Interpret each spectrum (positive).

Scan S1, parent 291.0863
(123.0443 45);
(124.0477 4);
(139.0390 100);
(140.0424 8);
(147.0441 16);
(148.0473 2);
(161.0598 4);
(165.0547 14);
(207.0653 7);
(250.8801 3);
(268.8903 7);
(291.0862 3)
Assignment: C15H14O6, seen as [M+H]+. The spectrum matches epicatechin, Oc1cc(O)c2c(c1)OC(c1ccc(O)c(O)c1)C(O)C2 (MSI level 2). Alternative with the same formula: 3`,4,4`,5,7-Pentahydroxyflavan (Oc1cc(O)c2c(c1)OC(c1ccc(O)c(O)c1)CC2O). RT 2.0 min.
Peak assignments: m/z 123.0443 C7H7O2+ | m/z 139.0390 C7H7O3+ | m/z 147.0441 C9H7O2+ | m/z 161.0598 C10H9O2+ | m/z 165.0547 C9H9O3+ | m/z 207.0653 C11H11O4+ | m/z 291.0862 C15H15O6+ precursor

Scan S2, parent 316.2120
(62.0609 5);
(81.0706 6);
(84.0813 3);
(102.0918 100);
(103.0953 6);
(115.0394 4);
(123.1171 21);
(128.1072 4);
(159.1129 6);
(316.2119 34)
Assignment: Likely formula C16H29NO5 ([M+H]+, ion C16H30NO5+). Estimated probability 0.91. RT 2.1 min.
Peak assignments: m/z 62.0609 C2H8NO+ | m/z 81.0706 C6H9+ | m/z 102.0918 C5H12NO+ | m/z 115.0394 C5H7O3+ | m/z 123.1171 C9H15+ | m/z 316.2119 C16H30NO5+ precursor
Possible structures for C16H29NO5 [M+H]+ (probability): COC(=O)CCC(=O)OCCN1C(C)(C)CC(O)CC1(C)C (11%) | CC1(C)CC(OC(=O)CCCC(=O)O)CC(C)(C)N1CCO (in silico) (3%) | COC(=O)CCC(=O)OC1CC(C)(C)N(CCO)C(C)(C)C1 (in silico) (3%) | something else (83%)

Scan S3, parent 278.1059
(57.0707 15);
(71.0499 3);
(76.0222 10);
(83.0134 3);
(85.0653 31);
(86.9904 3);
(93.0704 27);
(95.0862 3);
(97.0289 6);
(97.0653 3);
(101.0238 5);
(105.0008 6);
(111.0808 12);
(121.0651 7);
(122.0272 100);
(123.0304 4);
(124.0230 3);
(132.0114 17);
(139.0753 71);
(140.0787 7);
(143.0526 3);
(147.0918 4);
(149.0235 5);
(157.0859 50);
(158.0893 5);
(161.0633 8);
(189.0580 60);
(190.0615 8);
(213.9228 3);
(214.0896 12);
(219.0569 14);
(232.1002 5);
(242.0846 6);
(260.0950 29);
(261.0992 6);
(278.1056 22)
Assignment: Likely formula C11H19NO5S ([M+H]+, ion C11H20NO5S+). Estimated probability 0.98. RT 2.2 min.
Peak assignments: m/z 57.0707 C4H9+ | m/z 76.0222 C2H6NS+ | m/z 85.0653 C5H9O+ | m/z 93.0704 C7H9+ | m/z 97.0289 C5H5O2+ | m/z 101.0238 C4H5O3+ | m/z 105.0008 C3H5O2S+ | m/z 111.0808 C7H11O+ | m/z 121.0651 C8H9O+ | m/z 122.0272 C3H8NO2S+ | m/z 132.0114 C4H6NO2S+ | m/z 139.0753 C8H11O2+ | m/z 149.0235 C8H5O3+ | m/z 157.0859 C8H13O3+ | m/z 161.0633 C7H13O2S+ | m/z 189.0580 C8H13O3S+ | m/z 214.0896 C10H16NO2S+ | m/z 232.1002 C10H18NO3S+ | m/z 242.0846 C11H16NO3S+ | m/z 260.0950 C11H18NO4S+ | m/z 278.1056 C11H20NO5S+ precursor

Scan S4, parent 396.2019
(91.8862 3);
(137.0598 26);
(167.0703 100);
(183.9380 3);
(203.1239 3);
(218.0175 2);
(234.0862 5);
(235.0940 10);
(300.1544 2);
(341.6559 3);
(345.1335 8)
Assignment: Likely formula C20H26O7 ([M+NH4]+, ion C20H30NO7+). Estimated probability 0.95. RT 2.2 min.
Peak assignments: m/z 137.0598 C8H9O2+ | m/z 167.0703 C9H11O3+
Possible structures for C20H26O7 [M+NH4]+ (probability): 4,7,9,9'-Tetrahydroxy-3,3'-dimethoxy-8-O-4'-neolignan, COc1cc(C(O)C(CO)Oc2ccc(CCCO)cc2OC)ccc1O (8%) | CCOC(c1ccc(O)c(OC)c1)C(CO)c1cc(OC)c(O)c(OC)c1 (3%) | COc1cc(C(OC)C(CO)Oc2ccc(C(C)O)cc2OC)ccc1O (in silico) (3%) | something else (86%)

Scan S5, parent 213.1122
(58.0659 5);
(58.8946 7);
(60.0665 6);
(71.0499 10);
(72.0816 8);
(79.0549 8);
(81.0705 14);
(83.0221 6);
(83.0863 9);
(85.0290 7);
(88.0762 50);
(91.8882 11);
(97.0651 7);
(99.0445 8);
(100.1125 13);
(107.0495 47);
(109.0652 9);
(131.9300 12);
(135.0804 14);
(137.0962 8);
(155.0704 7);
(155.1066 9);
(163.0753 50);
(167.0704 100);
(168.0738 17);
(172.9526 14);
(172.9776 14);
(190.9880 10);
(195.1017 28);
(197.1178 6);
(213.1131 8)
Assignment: Likely formula C11H16O4 ([M+H]+, ion C11H17O4+). Estimated probability 0.97. RT 2.2 min.
Peak assignments: m/z 71.0499 C4H7O+ | m/z 79.0549 C6H7+ | m/z 81.0705 C6H9+ | m/z 83.0863 C6H11+ | m/z 85.0290 C4H5O2+ | m/z 97.0651 C6H9O+ | m/z 99.0445 C5H7O2+ | m/z 107.0495 C7H7O+ | m/z 109.0652 C7H9O+ | m/z 135.0804 C9H11O+ | m/z 137.0962 C9H13O+ | m/z 155.0704 C8H11O3+ | m/z 155.1066 C9H15O2+ | m/z 163.0753 C10H11O2+ | m/z 167.0704 C9H11O3+ | m/z 195.1017 C11H15O3+ | m/z 213.1131 C11H17O4+ precursor
Possible structures for C11H16O4 [M+H]+ (probability): 4-(3-hydroxypropyl)-2,6-dimethoxyphenol, COc1cc(CCCO)cc(OC)c1O (15%) | 4-(3-hydroxypropyl)-2,5-dimethoxyphenol, COc1cc(CCCO)c(OC)cc1O (10%) | something else (75%)

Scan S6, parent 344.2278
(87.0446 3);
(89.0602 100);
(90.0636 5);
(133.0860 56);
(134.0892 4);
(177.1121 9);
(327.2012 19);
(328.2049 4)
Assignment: C14H30O8, seen as [M+NH4]+; assigned to heptaethylene glycol, OCCOCCOCCOCCOCCOCCOCCO. Class: Organooxygen compounds. Estimated probability 0.96. RT 2.2 min.
Peak assignments: m/z 89.0602 C4H9O2+ | m/z 133.0860 C6H13O3+ | m/z 177.1121 C8H17O4+ | m/z 327.2012 C14H31O8+
Possible structures for C14H30O8 [M+NH4]+ (probability): heptaethylene glycol, OCCOCCOCCOCCOCCOCCOCCO (96%) | something else (4%)

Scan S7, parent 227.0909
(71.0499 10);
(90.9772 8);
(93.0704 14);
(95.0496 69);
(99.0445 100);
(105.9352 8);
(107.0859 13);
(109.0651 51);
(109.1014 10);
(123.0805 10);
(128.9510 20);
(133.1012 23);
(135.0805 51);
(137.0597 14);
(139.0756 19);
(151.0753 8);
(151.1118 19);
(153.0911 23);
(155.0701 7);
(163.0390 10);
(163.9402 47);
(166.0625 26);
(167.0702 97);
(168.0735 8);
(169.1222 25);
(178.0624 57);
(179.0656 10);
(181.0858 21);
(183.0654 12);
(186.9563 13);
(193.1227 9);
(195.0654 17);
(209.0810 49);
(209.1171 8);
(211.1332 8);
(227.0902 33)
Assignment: Composition C11H15O5+; not identified further. Estimated probability 1.00. RT 2.2 min.
Peak assignments: m/z 71.0499 C4H7O+ | m/z 93.0704 C7H9+ | m/z 95.0496 C6H7O+ | m/z 99.0445 C5H7O2+ | m/z 107.0859 C8H11+ | m/z 109.0651 C7H9O+ | m/z 109.1014 C8H13+ | m/z 123.0805 C8H11O+ | m/z 135.0805 C9H11O+ | m/z 137.0597 C8H9O2+ | m/z 139.0756 C8H11O2+ | m/z 151.0753 C9H11O2+ | m/z 153.0911 C9H13O2+ | m/z 155.0701 C8H11O3+ | m/z 163.0390 C9H7O3+ | m/z 166.0625 C9H10O3+• | m/z 167.0702 C9H11O3+ | m/z 178.0624 C10H10O3+• | m/z 181.0858 C10H13O3+ | m/z 183.0654 C9H11O4+ | m/z 195.0654 C10H11O4+ | m/z 209.0810 C11H13O4+ | m/z 227.0902 C11H15O5+ precursor

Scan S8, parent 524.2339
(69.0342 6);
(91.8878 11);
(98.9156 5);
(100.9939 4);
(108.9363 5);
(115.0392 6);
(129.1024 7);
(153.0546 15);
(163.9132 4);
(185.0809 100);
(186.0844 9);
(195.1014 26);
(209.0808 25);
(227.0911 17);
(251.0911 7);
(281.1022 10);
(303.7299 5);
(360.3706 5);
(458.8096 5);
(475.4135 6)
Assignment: Likely formula C22H34O13 ([M+NH4]+, ion C22H38NO13+). Estimated probability 0.94. RT 2.2 min.
Peak assignments: m/z 69.0342 C4H5O+ | m/z 115.0392 C5H7O3+ | m/z 153.0546 C8H9O3+ | m/z 185.0809 C9H13O4+ | m/z 195.1014 C11H15O3+ | m/z 209.0808 C11H13O4+ | m/z 227.0911 C11H15O5+ | m/z 251.0911 C13H15O5+ | m/z 281.1022 C14H17O6+

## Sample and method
Source: Homo sapiens
Instrument: Q Exactive
Study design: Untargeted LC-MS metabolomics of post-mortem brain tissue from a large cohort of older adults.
Material: brain tissue
Title: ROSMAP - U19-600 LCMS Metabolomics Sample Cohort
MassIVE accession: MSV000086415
